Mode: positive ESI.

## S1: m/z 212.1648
- 67.055 | 17.3 (C5H7+)
- 69.070 | 26.0 (C5H9+)
- 81.070 | 31.9 (C6H9+)
- 83.086 | 45.2 (C6H11+)
- 88.076 | 26.1 (C4H10NO+)
- 93.070 | 22.0 (C7H9+)
- 95.086 | 14.3 (C7H11+)
- 97.065 | 17.6 (C6H9O+)
- 107.086 | 24.7 (C8H11+)
- 109.101 | 14.1 (C8H13+)
- 111.081 | 15.8 (C7H11O+)
- 121.101 | 20.6 (C9H13+ (loss of C3H9NO2))
- 126.092 | 19.8
- 149.133 | 61.8 (C11H17+ (loss of CH5NO2))
- 166.159 | 77.0 (C11H20N+ (loss of CH2O2))
- 167.143 | 21.6 (C11H19O+ (loss of CH3NO))
- 194.154 | 17.9
- 212.165 | 100.0 (precursor)
Result: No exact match. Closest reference: Dodecanedioic acid, O=C(O)CCCCCCCCCCC(=O)O ([M+H-H2O]+ 213.1485), shifted by -0.9840 (+HN -O). 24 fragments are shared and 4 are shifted. That gives C12H22NO2+. The formula is firmer than the structure. It comes off at 3.5 min.

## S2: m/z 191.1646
- 57.070 | 21.5 (C4H9+)
- 59.050 | 100.0 (C3H7O+)
- 60.053 | 4.3
- 73.029 | 2.1
- 82.014 | 2.5
- 100.024 | 5.6
- 105.070 | 2.2
- 105.963 | 5.1
- 107.960 | 4.1
- 110.009 | 9.2
- 119.049 | 2.0
- 128.020 | 70.9
- 129.020 | 4.8
- 133.065 | 4.1
- 146.030 | 4.6
- 146.060 | 3.9
- 151.036 | 2.8
- 167.977 | 2.5
Result: C10H23O3+; most likely C10H22O3 as [M+H]+. No structure assigned. Likely class: Organooxygen compounds. It comes off at 3.6 min.
Ranked candidates for C10H22O3 [M+H]+: 1-(1-butoxypropan-2-yloxy)propan-2-ol, CCCCOCC(C)OCC(C)O 0.27; 2-(2-butoxypropoxy)propan-1-ol, CCCCOC(C)COC(C)CO 0.05; 3-(3-butoxypropoxy)propan-1-ol, CCCCOCCCOCCCO (in silico) 0.03; 1-(2-butoxypropoxy)propan-2-ol, CCCCOC(C)COCC(C)O 0.03; none of these 0.62

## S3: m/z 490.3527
- 70.065 | 25.6 (C4H8N+)
- 100.076 | 8.1 (C5H10NO+)
- 121.065 | 16.5 (C8H9O+)
- 147.117 | 8.5 (C11H15+)
- 161.096 | 11.8 (C11H13O+)
- 161.133 | 30.3 (C12H17+)
- 165.091 | 7.4 (C10H13O2+)
- 255.211 | 31.9 (C19H27+)
- 256.214 | 7.7
- 273.221 | 70.0 (C19H29O+)
- 274.225 | 13.0
- 383.295 | 25.7 (C26H39O2+)
- 384.298 | 8.3
- 412.321 | 23.0 (C27H42NO2+ (loss of C2H6O3))
- 413.324 | 7.0
- 430.332 | 100.0 (C27H44NO3+ (loss of C2H4O2))
- 431.335 | 22.3
- 490.353 | 54.0 (precursor)
Result: Ion formula C29H48NO5+; adduct and structure open. Likely class: Steroids and steroid derivatives. It comes off at 3.7 min.

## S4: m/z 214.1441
- 55.055 | 13.8 (C4H7+)
- 57.034 | 2.9
- 69.034 | 2.4
- 83.086 | 18.0 (C6H11+)
- 88.076 | 7.6 (C4H10NO+)
- 95.086 | 4.7 (C7H11+)
- 97.065 | 12.1 (C6H9O+)
- 99.044 | 4.5 (C5H7O2+)
- 109.101 | 3.3
- 119.086 | 2.3
- 121.102 | 3.8
- 123.081 | 34.3 (C8H11O+ (loss of C3H9NO2))
- 126.092 | 100.0 (C7H12NO+ (loss of C4H8O2))
- 127.095 | 8.3
- 137.096 | 2.6
- 168.102 | 2.2
- 187.123 | 2.7
- 214.144 | 40.8 (precursor)
Result: Ion formula C11H20NO3+; adduct and structure open. It comes off at 3.4 min.

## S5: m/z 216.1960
- 55.055 | 26.1 (C4H7+)
- 57.070 | 16.6 (C4H9+)
- 69.070 | 32.6 (C5H9+)
- 80.948 | 38.4
- 81.070 | 48.6 (C6H9+)
- 83.086 | 60.4 (C6H11+)
- 93.070 | 17.4 (C7H9+)
- 95.086 | 28.4 (C7H11+)
- 97.065 | 23.0 (C6H9O+)
- 97.101 | 41.7 (C7H13+)
- 107.086 | 35.1 (C8H11+)
- 109.101 | 15.2 (C8H13+)
- 111.081 | 19.2 (C7H11O+)
- 121.102 | 33.7 (C9H13+ (loss of C3H13NO2))
- 125.096 | 18.1
- 163.148 | 100.0 (C12H19+ (loss of 2 H2O + NH3))
- 181.159 | 58.8 (C12H21O+ (loss of H2O + NH3))
- 198.186 | 26.7 (C12H24NO+ (loss of H2O))
Result: Ion formula C12H26NO2+; adduct and structure open. Likely class: Fatty Acyls. It comes off at 3.6 min.

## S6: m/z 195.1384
- 73.029 | 36.3 (C3H5O2+)
- 81.034 | 13.6 (C5H5O+)
- 89.060 | 100.0
- 93.070 | 13.3 (C7H9+)
- 95.086 | 16.4 (C7H11+)
- 107.086 | 14.2 (C8H11+ (loss of C4H8O2))
- 119.086 | 15.7 (C9H11+ (loss of C3H8O2))
- 121.101 | 27.5 (C9H13+ (loss of C3H6O2))
- 123.081 | 14.6 (C8H11O+ (loss of C4H8O))
- 126.972 | 29.4
- 131.951 | 15.8
- 133.086 | 24.8
- 135.117 | 35.1 (C10H15+ (loss of C2H4O2))
- 137.097 | 45.5 (C9H13O+ (loss of C3H6O))
- 138.067 | 33.9
- 149.962 | 19.3
- 172.978 | 25.1
- 195.138 | 22.8 (precursor)
Result: C12H19O2+; most likely C12H18O2 as [M+H]+. No structure assigned. It comes off at 3.6 min.

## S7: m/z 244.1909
- 67.055 | 4.0
- 69.070 | 4.3 (C5H9+)
- 81.070 | 11.4 (C6H9+)
- 83.086 | 10.6 (C6H11+)
- 93.070 | 4.0 (C7H9+)
- 95.086 | 9.1 (C7H11+)
- 97.101 | 6.9 (C7H13+)
- 107.086 | 8.3 (C8H11+)
- 121.101 | 7.6 (C9H13+)
- 163.148 | 17.0 (C12H19+ (loss of CH7NO3))
- 173.133 | 5.1 (C13H17+ (loss of H9NO3))
- 180.175 | 34.4 (C12H22N+ (loss of CH2O2 + H2O))
- 181.159 | 6.6 (C12H21O+ (loss of CH5NO2))
- 181.178 | 4.6
- 198.186 | 5.0 (C12H24NO+ (loss of CH2O2))
- 208.170 | 13.6 (C13H22NO+ (loss of 2 H2O))
- 226.180 | 100.0 (C13H24NO2+ (loss of H2O))
- 227.184 | 15.4
Result: C13H26NO3+; most likely C13H25NO3 as [M+H]+. No structure assigned. It comes off at 3.8 min.
Ranked candidates for C13H25NO3 [M+H]+: 13-amino-13-oxotridecanoic acid, NC(=O)CCCCCCCCCCCC(=O)O (in silico) 0.21; none of these 0.79

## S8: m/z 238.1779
- 73.029 | 6.9 (C3H5O2+)
- 87.044 | 2.8 (C4H7O2+)
- 89.060 | 18.5
- 90.977 | 2.9
- 95.086 | 2.7 (C7H11+)
- 121.102 | 5.3 (C9H13+)
- 123.081 | 25.0 (C8H11O+)
- 133.086 | 4.2
- 137.096 | 2.5 (C9H13O+)
- 146.060 | 5.9
- 147.068 | 9.6
- 159.117 | 4.4
- 161.096 | 2.9
- 163.112 | 3.4
- 177.128 | 3.6
- 179.107 | 4.4
- 198.092 | 3.6
- 238.178 | 100.0 (precursor)
Result: Ion formula C12H25NNaO2+; adduct and structure open. This ion alone may not settle the call. It comes off at 3.6 min.

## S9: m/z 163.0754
- 55.055 | 2.5
- 57.070 | 5.1
- 81.070 | 4.5 (C6H9+ (loss of C4H2O2))
- 89.060 | 6.4
- 91.054 | 3.8
- 93.070 | 6.3 (C7H9+ (loss of C3H2O2))
- 95.086 | 4.3
- 100.025 | 5.2
- 105.034 | 100.0 (C7H5O+ (loss of C3H6O))
- 105.070 | 2.0
- 106.037 | 11.4
- 107.086 | 2.7
- 121.101 | 5.5
- 139.983 | 8.4
- 140.030 | 4.4
- 163.076 | 25.1 (precursor)
Result: Ion formula C10H11O2+; adduct and structure open. May be an in-source fragment. It comes off at 3.8 min.

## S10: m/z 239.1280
- 59.050 | 60.8 (C3H7O+)
- 60.053 | 2.9
- 73.029 | 4.5 (C3H5O2+)
- 84.045 | 2.9
- 89.060 | 13.9 (C4H9O2+)
- 105.034 | 100.0 (C7H5O+)
- 106.037 | 9.1
- 117.091 | 3.3
- 121.101 | 8.5 (C9H13+)
- 123.081 | 18.7 (C8H11O+)
- 124.084 | 2.9
- 133.086 | 5.5 (C6H13O3+)
- 146.060 | 6.5
- 147.068 | 4.2
- 163.075 | 84.2 (C10H11O2+ (loss of C3H8O2))
- 163.112 | 2.9
- 164.079 | 10.9
- 211.123 | 2.9
Result: C13H19O4+; most likely C13H18O4 as [M+H]+. No structure assigned. It comes off at 3.9 min.
Ranked candidates for C13H18O4 [M+H]+: 2-[2-(2-methoxyethoxy)ethoxy]-1-phenylethanone, COCCOCCOCC(=O)c1ccccc1 0.14; 1-(2-hydroxypropoxy)propan-2-yl benzoate, CC(O)COCC(C)OC(=O)c1ccccc1 0.09; none of these 0.77

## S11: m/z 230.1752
- 67.055 | 3.2
- 69.070 | 5.4 (C5H9+)
- 81.070 | 6.1 (C6H9+)
- 83.086 | 8.0 (C6H11+)
- 93.070 | 6.9 (C7H9+)
- 95.086 | 3.6
- 97.065 | 4.1 (C6H9O+)
- 107.086 | 5.0 (C8H11+)
- 111.081 | 3.2
- 121.101 | 4.1 (C9H13+)
- 149.133 | 21.8 (C11H17+ (loss of CH7NO3))
- 166.159 | 25.6 (C11H20N+ (loss of CH2O2 + H2O))
- 167.143 | 8.3 (C11H19O+ (loss of CH5NO2))
- 167.163 | 4.1
- 184.170 | 5.6 (C11H22NO+ (loss of CH2O2))
- 194.155 | 12.6 (C12H20NO+ (loss of 2 H2O))
- 212.165 | 100.0 (C12H22NO2+ (loss of H2O))
- 213.168 | 14.4
Result: C12H24NO3+; most likely C12H23NO3 as [M+H]+. No structure assigned. Likely class: Fatty Acyls. It comes off at 3.5 min.
Ranked candidates for C12H23NO3 [M+H]+: 12-amino-12-oxododecanoic acid, NC(=O)CCCCCCCCCCC(=O)O (in silico) 0.21; none of these 0.79

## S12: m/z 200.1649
- 67.055 | 33.6 (C5H7+)
- 69.070 | 26.4 (C5H9+)
- 71.049 | 28.3 (C4H7O+)
- 74.097 | 19.9
- 81.070 | 100.0 (C6H9+)
- 85.065 | 58.7 (C5H9O+)
- 95.086 | 88.5 (C7H11+)
- 119.086 | 19.8 (C9H11+ (loss of C2H11NO2))
- 121.102 | 17.1 (C9H13+ (loss of C2H9NO2))
- 123.117 | 25.4 (C9H15+ (loss of C2H7NO2))
- 128.951 | 43.4
- 131.975 | 46.2
- 146.962 | 17.9
- 147.117 | 64.1 (C11H15+ (loss of 2 H2O + NH3))
- 158.962 | 18.6
- 159.969 | 27.9
- 165.128 | 44.4 (C11H17O+ (loss of H2O + NH3))
- 183.138 | 22.8 (C11H19O2+ (loss of NH3))
Result: Ion formula C11H22NO2+; adduct and structure open. It comes off at 3.4 min.

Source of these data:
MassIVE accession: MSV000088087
